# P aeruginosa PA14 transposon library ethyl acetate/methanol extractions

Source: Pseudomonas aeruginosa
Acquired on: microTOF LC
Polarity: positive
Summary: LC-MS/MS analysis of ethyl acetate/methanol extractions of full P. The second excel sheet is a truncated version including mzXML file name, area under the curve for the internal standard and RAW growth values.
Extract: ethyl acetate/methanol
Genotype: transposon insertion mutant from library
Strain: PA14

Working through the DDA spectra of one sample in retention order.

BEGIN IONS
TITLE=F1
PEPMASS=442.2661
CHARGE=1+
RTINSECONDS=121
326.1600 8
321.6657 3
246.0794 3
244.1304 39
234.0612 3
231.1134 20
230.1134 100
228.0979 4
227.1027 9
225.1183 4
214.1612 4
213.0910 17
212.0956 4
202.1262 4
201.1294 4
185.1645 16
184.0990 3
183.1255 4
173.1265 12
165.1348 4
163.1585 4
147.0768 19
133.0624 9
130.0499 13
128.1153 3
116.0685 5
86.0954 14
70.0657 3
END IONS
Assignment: Likely formula C20H35N5O6 ([M+H]+, ion C20H36N5O6+). Estimated probability 0.96.
Peak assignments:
  86.0954 C5H12N+
  130.0499 C5H8NO3+
  133.0624 C4H9N2O3+
  147.0768 C5H11N2O3+
  185.1645 C10H21N2O+
  201.1294 C14H17O+
  213.0910 C14H13O2+
  227.1027 C10H15N2O4+
  230.1134 C9H16N3O4+
  231.1134 C13H15N2O2+
  244.1304 C10H18N3O4+
Candidates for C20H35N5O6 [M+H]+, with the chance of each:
  CCC(C)C(N)C(=O)NC(C(=O)N1CCCC1C(=O)NC(CC(N)=O)C(=O)O)C(C)C (in silico), p=0.09
  CC(C)CC(N)C(=O)NC(C(=O)N1CCCC1C(=O)NC(CC(N)=O)C(=O)O)C(C)C (in silico), p=0.06
  something else, p=0.85

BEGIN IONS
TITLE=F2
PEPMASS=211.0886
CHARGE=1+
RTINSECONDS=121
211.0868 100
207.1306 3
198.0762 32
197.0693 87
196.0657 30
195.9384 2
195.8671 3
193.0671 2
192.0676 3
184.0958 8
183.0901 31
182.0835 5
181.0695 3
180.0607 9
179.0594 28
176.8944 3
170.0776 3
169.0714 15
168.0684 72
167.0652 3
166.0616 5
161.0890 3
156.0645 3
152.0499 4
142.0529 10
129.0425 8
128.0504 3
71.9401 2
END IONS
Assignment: Ion formula C13H11N2O+; adduct and structure open. Class: Diazanaphthalenes. Estimated probability 0.92.
Peak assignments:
  152.0499 C11H6N+
  179.0594 C12H7N2+
  183.0901 C12H11N2+
  197.0693 C12H9N2O+
  211.0868 C13H11N2O+ precursor

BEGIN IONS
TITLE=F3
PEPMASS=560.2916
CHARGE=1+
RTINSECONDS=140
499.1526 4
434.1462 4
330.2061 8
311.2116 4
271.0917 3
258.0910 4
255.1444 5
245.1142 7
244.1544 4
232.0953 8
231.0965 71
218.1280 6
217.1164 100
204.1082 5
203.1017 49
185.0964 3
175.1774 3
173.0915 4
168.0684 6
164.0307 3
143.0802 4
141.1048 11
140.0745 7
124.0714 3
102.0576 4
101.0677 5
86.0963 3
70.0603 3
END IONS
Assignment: Likely formula C24H41N5O10 ([M+H]+, ion C24H42N5O10+). Class: Polypeptides. Estimated probability 0.94.
Peak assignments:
  173.0915 C7H13N2O3+
  203.1017 C8H15N2O4+
  204.1082 C6H14N5O3+
  218.1280 C12H16N3O+
  231.0965 C9H15N2O5+
  245.1142 C10H17N2O5+
Candidates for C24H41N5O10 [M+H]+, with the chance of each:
  CCC(C)C(NC(=O)C(CCC(=O)O)NC(=O)C(N)C(C)O)C(=O)N1CCCC1C(=O)NC(C(=O)O)C(C)O (in silico), p=0.12
  CC(C)CC(NC(=O)C(CCC(=O)O)NC(=O)C(N)C(C)O)C(=O)N1CCCC1C(=O)NC(C(=O)O)C(C)O (in silico), p=0.07
  something else, p=0.81

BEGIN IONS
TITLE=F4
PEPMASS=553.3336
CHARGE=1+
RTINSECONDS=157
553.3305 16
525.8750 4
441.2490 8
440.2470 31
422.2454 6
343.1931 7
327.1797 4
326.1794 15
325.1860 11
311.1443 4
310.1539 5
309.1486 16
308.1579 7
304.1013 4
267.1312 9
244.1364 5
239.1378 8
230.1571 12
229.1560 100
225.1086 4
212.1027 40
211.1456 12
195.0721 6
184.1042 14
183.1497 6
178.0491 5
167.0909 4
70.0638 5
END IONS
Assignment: Likely formula C26H44N6O7 ([M+H]+, ion C26H45N6O7+). Estimated probability 0.96.
Peak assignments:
  70.0638 C4H8N+
  178.0491 C9H8NO3+
  183.1497 C10H19N2O+
  195.0721 C4H11N4O5+
  212.1027 C9H14N3O3+
  239.1378 C12H19N2O3+
  309.1486 C9H21N6O6+
  422.2454 C25H32N3O3+
  440.2470 C20H34N5O6+
  553.3305 C26H45N6O7+ precursor

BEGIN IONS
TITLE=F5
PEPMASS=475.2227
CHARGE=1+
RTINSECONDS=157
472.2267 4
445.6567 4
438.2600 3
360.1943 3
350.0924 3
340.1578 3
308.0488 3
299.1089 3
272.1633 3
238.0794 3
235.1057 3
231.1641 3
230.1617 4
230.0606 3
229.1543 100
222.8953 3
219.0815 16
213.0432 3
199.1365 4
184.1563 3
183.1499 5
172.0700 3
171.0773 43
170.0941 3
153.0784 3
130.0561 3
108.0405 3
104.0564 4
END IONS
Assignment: Likely formula C20H34N4O7S ([M+H]+, ion C20H35N4O7S+). Estimated probability 0.93.
Peak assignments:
  171.0773 C7H11N2O3+
  183.1499 C10H19N2O+
  229.1543 C11H21N2O3+
Candidates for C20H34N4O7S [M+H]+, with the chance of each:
  CCC(C)C(NC(=O)C1CCCN1C(=O)C(CCSC)NC(=O)C(N)CC(=O)O)C(=O)O (in silico), p=0.10
  CSCCC(NC(=O)C(N)CC(=O)O)C(=O)N1CCCC1C(=O)NC(CC(C)C)C(=O)O (in silico), p=0.04
  something else, p=0.86
